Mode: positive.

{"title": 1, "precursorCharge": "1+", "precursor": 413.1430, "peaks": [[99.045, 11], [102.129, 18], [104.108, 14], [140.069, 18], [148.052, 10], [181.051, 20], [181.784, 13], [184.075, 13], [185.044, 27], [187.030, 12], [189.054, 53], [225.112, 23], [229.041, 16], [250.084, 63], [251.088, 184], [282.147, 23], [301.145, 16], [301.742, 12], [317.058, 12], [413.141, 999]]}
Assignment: C17H26NaO10+; most likely C17H26O10 as [M+Na]+. No structure assigned. Elutes at 0.8 min.
Fragment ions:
- 99.045 = C5H7O2+
- 185.044 = C8H9O5+
- 189.054 = C11H9O3+
- 225.112 = C12H17O4+
- 251.088 = C11H16NaO5+
- 282.147 = C15H22O5+•
- 413.141 = precursor
Chance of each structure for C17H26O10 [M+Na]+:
- 48% COc1cc(CC(O)CO)cc(OC)c1OC1OC(CO)C(O)C(O)C1O
- 52% something else

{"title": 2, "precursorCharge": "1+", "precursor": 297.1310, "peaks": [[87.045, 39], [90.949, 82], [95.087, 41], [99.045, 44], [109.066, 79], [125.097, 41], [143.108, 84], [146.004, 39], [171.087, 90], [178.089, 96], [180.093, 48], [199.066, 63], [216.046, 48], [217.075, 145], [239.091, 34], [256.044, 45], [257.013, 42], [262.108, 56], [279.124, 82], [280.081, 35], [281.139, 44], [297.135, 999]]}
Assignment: No annotation. Elutes at 1.0 min.

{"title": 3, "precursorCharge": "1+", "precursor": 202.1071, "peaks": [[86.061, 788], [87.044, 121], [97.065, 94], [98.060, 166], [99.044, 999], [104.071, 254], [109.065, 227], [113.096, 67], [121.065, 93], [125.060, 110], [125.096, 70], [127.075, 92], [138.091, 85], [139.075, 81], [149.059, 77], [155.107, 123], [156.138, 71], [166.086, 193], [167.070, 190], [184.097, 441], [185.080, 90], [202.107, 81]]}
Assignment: Ion formula C9H16NO4+; adduct and structure open. Possibly formed in the source. Elutes at 0.8 min.
Fragment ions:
- 86.061 = C4H8NO+
- 87.044 = C4H7O2+
- 97.065 = C6H9O+
- 98.060 = C5H8NO+
- 99.044 = C5H7O2+
- 104.071 = C4H10NO2+ loss of C5H6O2
- 109.065 = C7H9O+ loss of C2H7NO3
- 113.096 = C7H13O+ loss of C2H3NO3
- 121.065 = C8H9O+ loss of CH7NO3
- 125.060 = C7H9O2+ loss of C2H7NO2
- 127.075 = C7H11O2+ loss of C2H5NO2
- 138.091 = C8H12NO+ loss of CH2O2 + H2O
- 139.075 = C8H11O2+ loss of CH5NO2
- 149.059 = C9H9O2+ loss of 2 H2O + NH3
- 166.086 = C9H12NO2+ loss of 2 H2O
- 167.070 = C9H11O3+ loss of H2O + NH3
- 184.097 = C9H14NO3+ loss of H2O
- 185.080 = C9H13O4+ loss of NH3
- 202.107 = precursor

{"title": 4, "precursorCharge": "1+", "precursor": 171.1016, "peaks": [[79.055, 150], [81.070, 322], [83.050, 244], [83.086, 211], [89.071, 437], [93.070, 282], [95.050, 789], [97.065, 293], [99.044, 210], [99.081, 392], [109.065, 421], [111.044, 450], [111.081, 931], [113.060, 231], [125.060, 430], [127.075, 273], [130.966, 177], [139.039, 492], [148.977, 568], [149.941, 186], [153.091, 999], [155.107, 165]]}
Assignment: Ion formula C9H15O3+; adduct and structure open. Elutes at 0.7 min.
Fragment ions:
- 79.055 = C6H7+ loss of C3H8O3
- 81.070 = C6H9+ loss of C3H6O3
- 83.050 = C5H7O+ loss of C4H8O2
- 83.086 = C6H11+ loss of C3H4O3
- 93.070 = C7H9+ loss of C2H6O3
- 95.050 = C6H7O+ loss of C3H8O2
- 97.065 = C6H9O+ loss of C3H6O2
- 99.044 = C5H7O2+ loss of C4H8O
- 99.081 = C6H11O+ loss of C3H4O2
- 109.065 = C7H9O+ loss of C2H6O2
- 111.044 = C6H7O2+ loss of C3H8O
- 111.081 = C7H11O+ loss of C2H4O2
- 113.060 = C6H9O2+ loss of C3H6O
- 125.060 = C7H9O2+ loss of C2H6O
- 127.075 = C7H11O2+ loss of C2H4O
- 153.091 = C9H13O2+ loss of H2O

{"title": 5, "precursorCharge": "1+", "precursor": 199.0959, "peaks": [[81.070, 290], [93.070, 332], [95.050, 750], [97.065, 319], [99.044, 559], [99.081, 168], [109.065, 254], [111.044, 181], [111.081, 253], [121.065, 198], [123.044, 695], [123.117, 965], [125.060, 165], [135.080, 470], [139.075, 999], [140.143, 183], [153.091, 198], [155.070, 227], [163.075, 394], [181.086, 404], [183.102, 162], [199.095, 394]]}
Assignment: Level 4: C10H14O4 | [M+H]+. Elutes at 0.9 min.
Fragment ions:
- 81.070 = C6H9+
- 93.070 = C7H9+
- 95.050 = C6H7O+
- 97.065 = C6H9O+
- 99.044 = C5H7O2+
- 99.081 = C6H11O+
- 109.065 = C7H9O+ loss of C3H6O3
- 111.044 = C6H7O2+ loss of C4H8O2
- 111.081 = C7H11O+ loss of C3H4O3
- 121.065 = C8H9O+ loss of C2H6O3
- 123.044 = C7H7O2+ loss of C3H8O2
- 125.060 = C7H9O2+ loss of C3H6O2
- 139.075 = C8H11O2+ loss of C2H4O2
- 153.091 = C9H13O2+ loss of CH2O2
- 155.070 = C8H11O3+ loss of C2H4O
- 163.075 = C10H11O2+ loss of 2 H2O
- 181.086 = C10H13O3+ loss of H2O
- 199.095 = precursor

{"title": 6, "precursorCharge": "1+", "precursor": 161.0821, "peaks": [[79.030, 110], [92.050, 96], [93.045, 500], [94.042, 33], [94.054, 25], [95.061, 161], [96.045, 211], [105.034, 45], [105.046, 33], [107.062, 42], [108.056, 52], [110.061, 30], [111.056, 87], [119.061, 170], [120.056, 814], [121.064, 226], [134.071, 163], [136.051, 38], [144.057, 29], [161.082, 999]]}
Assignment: Ion formula C8H9N4+; adduct and structure open. Elutes at 0.2 min.
Fragment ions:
- 79.030 = C4H3N2+ loss of C4H6N2
- 92.050 = C6H6N+ loss of C2H3N3
- 93.045 = C5H5N2+ loss of C3H4N2
- 95.061 = C5H7N2+ loss of C3H2N2
- 108.056 = C5H6N3+ loss of C3H3N
- 119.061 = C7H7N2+ loss of CH2N2
- 120.056 = C6H6N3+ loss of C2H3N
- 121.064 = C6H7N3+•
- 134.071 = C7H8N3+ loss of HCN
- 161.082 = precursor

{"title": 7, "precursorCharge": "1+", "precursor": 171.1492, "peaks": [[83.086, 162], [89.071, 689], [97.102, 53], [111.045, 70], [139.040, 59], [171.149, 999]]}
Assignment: C9H19N2O+; most likely C9H18N2O as [M+H]+. No structure assigned. Elutes at 0.4 min.
Fragment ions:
- 83.086 = C6H11+ loss of C3H8N2O
- 89.071 = C3H9N2O+ loss of C6H10
- 171.149 = precursor
Chance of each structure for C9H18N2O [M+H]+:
- 25% 3-Cyclohexyl-1,1-dimethylurea, CN(C)C(=O)NC1CCCCC1
- 5% 1-Cyclohexyl-3-ethylurea, CCNC(=O)NC1CCCCC1
- 70% something else

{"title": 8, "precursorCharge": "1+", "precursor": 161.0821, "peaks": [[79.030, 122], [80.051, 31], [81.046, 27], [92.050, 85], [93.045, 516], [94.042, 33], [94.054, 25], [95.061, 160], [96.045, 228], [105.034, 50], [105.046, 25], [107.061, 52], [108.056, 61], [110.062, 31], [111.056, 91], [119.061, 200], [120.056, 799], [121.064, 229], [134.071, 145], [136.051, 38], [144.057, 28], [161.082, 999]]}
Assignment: Ion formula C8H9N4+; adduct and structure open. Elutes at 0.3 min.
Fragment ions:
- 79.030 = C4H3N2+ loss of C4H6N2
- 92.050 = C6H6N+ loss of C2H3N3
- 93.045 = C5H5N2+ loss of C3H4N2
- 95.061 = C5H7N2+ loss of C3H2N2
- 107.061 = C6H7N2+ loss of C2H2N2
- 108.056 = C5H6N3+ loss of C3H3N
- 119.061 = C7H7N2+ loss of CH2N2
- 120.056 = C6H6N3+ loss of C2H3N
- 121.064 = C6H7N3+•
- 134.071 = C7H8N3+ loss of HCN
- 161.082 = precursor

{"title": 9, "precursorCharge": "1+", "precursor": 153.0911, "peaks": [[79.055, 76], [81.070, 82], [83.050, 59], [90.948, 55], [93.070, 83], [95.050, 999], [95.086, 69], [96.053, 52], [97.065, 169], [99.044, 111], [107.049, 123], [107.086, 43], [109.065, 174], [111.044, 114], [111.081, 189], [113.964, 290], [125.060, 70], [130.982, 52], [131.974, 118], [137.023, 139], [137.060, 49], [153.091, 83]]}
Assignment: Ion formula C9H13O2+; adduct and structure open. Elutes at 0.6 min.
Fragment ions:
- 79.055 = C6H7+ loss of C3H6O2
- 81.070 = C6H9+ loss of C3H4O2
- 83.050 = C5H7O+ loss of C4H6O
- 93.070 = C7H9+ loss of C2H4O2
- 95.050 = C6H7O+ loss of C3H6O
- 95.086 = C7H11+ loss of C2H2O2
- 97.065 = C6H9O+ loss of C3H4O
- 99.044 = C5H7O2+ loss of C4H6
- 107.049 = C7H7O+ loss of C2H6O
- 107.086 = C8H11+ loss of CH2O2
- 109.065 = C7H9O+ loss of C2H4O
- 111.044 = C6H7O2+ loss of C3H6
- 111.081 = C7H11O+ loss of C2H2O
- 125.060 = C7H9O2+ loss of C2H4
- 137.060 = C8H9O2+ loss of CH4
- 153.091 = precursor

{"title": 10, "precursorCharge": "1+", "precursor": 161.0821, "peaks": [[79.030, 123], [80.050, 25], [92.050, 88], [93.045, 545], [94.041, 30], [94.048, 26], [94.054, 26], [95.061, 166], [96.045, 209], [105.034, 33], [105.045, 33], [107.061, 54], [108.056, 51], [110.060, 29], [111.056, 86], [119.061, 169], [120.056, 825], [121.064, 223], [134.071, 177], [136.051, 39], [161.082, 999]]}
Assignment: Ion formula C8H9N4+; adduct and structure open. Elutes at 0.1 min.
Fragment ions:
- 79.030 = C4H3N2+ loss of C4H6N2
- 92.050 = C6H6N+ loss of C2H3N3
- 93.045 = C5H5N2+ loss of C3H4N2
- 95.061 = C5H7N2+ loss of C3H2N2
- 105.045 = C6H5N2+ loss of C2H4N2
- 107.061 = C6H7N2+ loss of C2H2N2
- 108.056 = C5H6N3+ loss of C3H3N
- 119.061 = C7H7N2+ loss of CH2N2
- 120.056 = C6H6N3+ loss of C2H3N
- 121.064 = C6H7N3+•
- 134.071 = C7H8N3+ loss of HCN
- 161.082 = precursor

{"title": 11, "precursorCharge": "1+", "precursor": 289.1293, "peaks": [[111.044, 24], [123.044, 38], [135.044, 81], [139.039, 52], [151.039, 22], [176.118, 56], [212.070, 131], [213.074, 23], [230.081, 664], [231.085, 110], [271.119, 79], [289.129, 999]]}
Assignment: Ion formula C14H17N4O3+; adduct and structure open. Elutes at 0.7 min.
Fragment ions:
- 123.044 = C7H7O2+
- 135.044 = C8H7O2+
- 139.039 = C7H7O3+
- 176.118 = C10H14N3+
- 212.070 = C13H10NO2+ loss of CH7N3O
- 230.081 = C13H12NO3+ loss of CH5N3
- 271.119 = C14H15N4O2+ loss of H2O
- 289.129 = precursor

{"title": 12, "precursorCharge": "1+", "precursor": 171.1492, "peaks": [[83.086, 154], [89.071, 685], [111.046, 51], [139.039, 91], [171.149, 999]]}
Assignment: C9H19N2O+; most likely C9H18N2O as [M+H]+. No structure assigned. Elutes at 0.1 min.
Fragment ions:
- 83.086 = C6H11+ loss of C3H8N2O
- 89.071 = C3H9N2O+ loss of C6H10
- 171.149 = precursor
Chance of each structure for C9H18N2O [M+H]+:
- 25% 3-Cyclohexyl-1,1-dimethylurea, CN(C)C(=O)NC1CCCCC1
- 5% 1-Cyclohexyl-3-ethylurea, CCNC(=O)NC1CCCCC1
- 70% something else

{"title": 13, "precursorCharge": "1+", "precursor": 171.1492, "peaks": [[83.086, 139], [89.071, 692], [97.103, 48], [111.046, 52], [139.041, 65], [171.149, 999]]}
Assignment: C9H19N2O+; most likely C9H18N2O as [M+H]+. No structure assigned. Elutes at 0.3 min.
Fragment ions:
- 83.086 = C6H11+ loss of C3H8N2O
- 89.071 = C3H9N2O+ loss of C6H10
- 171.149 = precursor
Chance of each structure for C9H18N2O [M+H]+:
- 25% 3-Cyclohexyl-1,1-dimethylurea, CN(C)C(=O)NC1CCCCC1
- 5% 1-Cyclohexyl-3-ethylurea, CCNC(=O)NC1CCCCC1
- 70% something else

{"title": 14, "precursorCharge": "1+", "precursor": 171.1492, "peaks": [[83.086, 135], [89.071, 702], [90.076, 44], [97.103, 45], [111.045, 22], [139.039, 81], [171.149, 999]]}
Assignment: C9H19N2O+; most likely C9H18N2O as [M+H]+. No structure assigned. Elutes at 0.5 min.
Fragment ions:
- 83.086 = C6H11+ loss of C3H8N2O
- 89.071 = C3H9N2O+ loss of C6H10
- 171.149 = precursor
Chance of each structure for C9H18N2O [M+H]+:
- 25% 3-Cyclohexyl-1,1-dimethylurea, CN(C)C(=O)NC1CCCCC1
- 5% 1-Cyclohexyl-3-ethylurea, CCNC(=O)NC1CCCCC1
- 70% something else

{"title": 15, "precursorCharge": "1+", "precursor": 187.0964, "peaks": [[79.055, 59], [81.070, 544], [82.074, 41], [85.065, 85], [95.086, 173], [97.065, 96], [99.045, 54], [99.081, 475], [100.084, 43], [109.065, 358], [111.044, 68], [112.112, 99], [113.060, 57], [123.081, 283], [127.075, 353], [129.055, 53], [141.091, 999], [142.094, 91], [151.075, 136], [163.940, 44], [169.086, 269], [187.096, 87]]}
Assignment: C9H15O4+; most likely C9H14O4 as [M+H]+. No structure assigned. Elutes at 0.9 min.
Fragment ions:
- 79.055 = C6H7+
- 81.070 = C6H9+
- 85.065 = C5H9O+
- 95.086 = C7H11+ loss of C2H4O4
- 97.065 = C6H9O+ loss of C3H6O3
- 99.045 = C5H7O2+ loss of C4H8O2
- 99.081 = C6H11O+ loss of C3H4O3
- 109.065 = C7H9O+ loss of C2H6O3
- 111.044 = C6H7O2+ loss of C3H8O2
- 113.060 = C6H9O2+ loss of C3H6O2
- 127.075 = C7H11O2+ loss of C2H4O2
- 129.055 = C6H9O3+ loss of C3H6O
- 141.091 = C8H13O2+ loss of CH2O2
- 151.075 = C9H11O2+ loss of 2 H2O
- 169.086 = C9H13O3+ loss of H2O
- 187.096 = precursor

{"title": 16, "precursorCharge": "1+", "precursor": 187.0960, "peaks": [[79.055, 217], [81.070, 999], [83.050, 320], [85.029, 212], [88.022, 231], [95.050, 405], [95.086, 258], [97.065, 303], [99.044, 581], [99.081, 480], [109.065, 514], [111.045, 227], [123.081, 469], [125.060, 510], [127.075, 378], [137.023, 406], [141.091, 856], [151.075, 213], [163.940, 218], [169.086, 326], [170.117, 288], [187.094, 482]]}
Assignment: Ion formula C9H15O4+; adduct and structure open. Elutes at 0.7 min.
Fragment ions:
- 79.055 = C6H7+
- 81.070 = C6H9+
- 83.050 = C5H7O+
- 85.029 = C4H5O2+
- 95.050 = C6H7O+ loss of C3H8O3
- 95.086 = C7H11+ loss of C2H4O4
- 97.065 = C6H9O+ loss of C3H6O3
- 99.044 = C5H7O2+ loss of C4H8O2
- 99.081 = C6H11O+ loss of C3H4O3
- 109.065 = C7H9O+ loss of C2H6O3
- 111.045 = C6H7O2+ loss of C3H8O2
- 125.060 = C7H9O2+ loss of C2H6O2
- 127.075 = C7H11O2+ loss of C2H4O2
- 141.091 = C8H13O2+ loss of CH2O2
- 151.075 = C9H11O2+ loss of 2 H2O
- 169.086 = C9H13O3+ loss of H2O

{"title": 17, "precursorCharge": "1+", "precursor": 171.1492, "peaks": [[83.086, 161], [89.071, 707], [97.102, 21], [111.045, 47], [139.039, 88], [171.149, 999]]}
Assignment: C9H19N2O+; most likely C9H18N2O as [M+H]+. No structure assigned. Elutes at 0.2 min.
Fragment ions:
- 83.086 = C6H11+ loss of C3H8N2O
- 89.071 = C3H9N2O+ loss of C6H10
- 171.149 = precursor
Chance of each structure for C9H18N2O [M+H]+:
- 25% 3-Cyclohexyl-1,1-dimethylurea, CN(C)C(=O)NC1CCCCC1
- 5% 1-Cyclohexyl-3-ethylurea, CCNC(=O)NC1CCCCC1
- 70% something else

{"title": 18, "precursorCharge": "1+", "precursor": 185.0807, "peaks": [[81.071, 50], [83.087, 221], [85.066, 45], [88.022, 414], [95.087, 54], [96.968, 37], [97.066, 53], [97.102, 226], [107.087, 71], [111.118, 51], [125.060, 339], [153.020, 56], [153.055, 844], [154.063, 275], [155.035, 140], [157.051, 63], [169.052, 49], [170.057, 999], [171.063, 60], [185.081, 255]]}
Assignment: C9H13O4+; most likely C9H12O4 as [M+H]+. No structure assigned. Elutes at 0.2 min.
Fragment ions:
- 81.071 = C6H9+
- 85.066 = C5H9O+
- 125.060 = C7H9O2+ loss of C2H4O2
- 153.055 = C8H9O3+ loss of CH4O
- 154.063 = C8H10O3+•
- 170.057 = C8H10O4+•
- 185.081 = precursor

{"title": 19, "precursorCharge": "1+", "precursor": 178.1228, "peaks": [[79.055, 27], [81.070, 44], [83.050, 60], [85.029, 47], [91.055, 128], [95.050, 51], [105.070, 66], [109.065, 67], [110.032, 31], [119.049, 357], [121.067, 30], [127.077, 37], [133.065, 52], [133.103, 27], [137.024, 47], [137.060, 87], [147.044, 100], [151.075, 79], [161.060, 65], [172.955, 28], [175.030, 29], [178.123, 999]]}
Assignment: Ion formula C11H16NO+; adduct and structure open. Elutes at 0.6 min.
Fragment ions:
- 81.070 = C6H9+ loss of C5H7NO
- 83.050 = C5H7O+ loss of C6H9N
- 91.055 = C7H7+ loss of C4H9NO
- 95.050 = C6H7O+ loss of C5H9N
- 105.070 = C8H9+ loss of C3H7NO
- 109.065 = C7H9O+ loss of C4H7N
- 119.049 = C8H7O+ loss of C3H9N
- 133.065 = C9H9O+ loss of C2H7N
- 178.123 = precursor

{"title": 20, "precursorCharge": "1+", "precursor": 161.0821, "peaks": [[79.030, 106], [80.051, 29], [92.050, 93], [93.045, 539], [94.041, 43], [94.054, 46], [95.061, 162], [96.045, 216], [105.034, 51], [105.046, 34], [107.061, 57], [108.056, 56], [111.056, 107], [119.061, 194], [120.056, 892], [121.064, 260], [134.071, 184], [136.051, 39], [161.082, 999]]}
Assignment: Ion formula C8H9N4+; adduct and structure open. Elutes at 0.4 min.
Fragment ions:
- 79.030 = C4H3N2+ loss of C4H6N2
- 92.050 = C6H6N+ loss of C2H3N3
- 93.045 = C5H5N2+ loss of C3H4N2
- 94.041 = C4H4N3+ loss of C4H5N
- 95.061 = C5H7N2+ loss of C3H2N2
- 107.061 = C6H7N2+ loss of C2H2N2
- 108.056 = C5H6N3+ loss of C3H3N
- 119.061 = C7H7N2+ loss of CH2N2
- 120.056 = C6H6N3+ loss of C2H3N
- 121.064 = C6H7N3+•
- 134.071 = C7H8N3+ loss of HCN
- 161.082 = precursor

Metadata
Source given for the study: environmental samples
Acquired on: Q Exactive
Preparation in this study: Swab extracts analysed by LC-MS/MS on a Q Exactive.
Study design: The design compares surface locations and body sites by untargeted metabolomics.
Material: car surface swab
Area: Driver
Data set: MS Human habitat Group 3
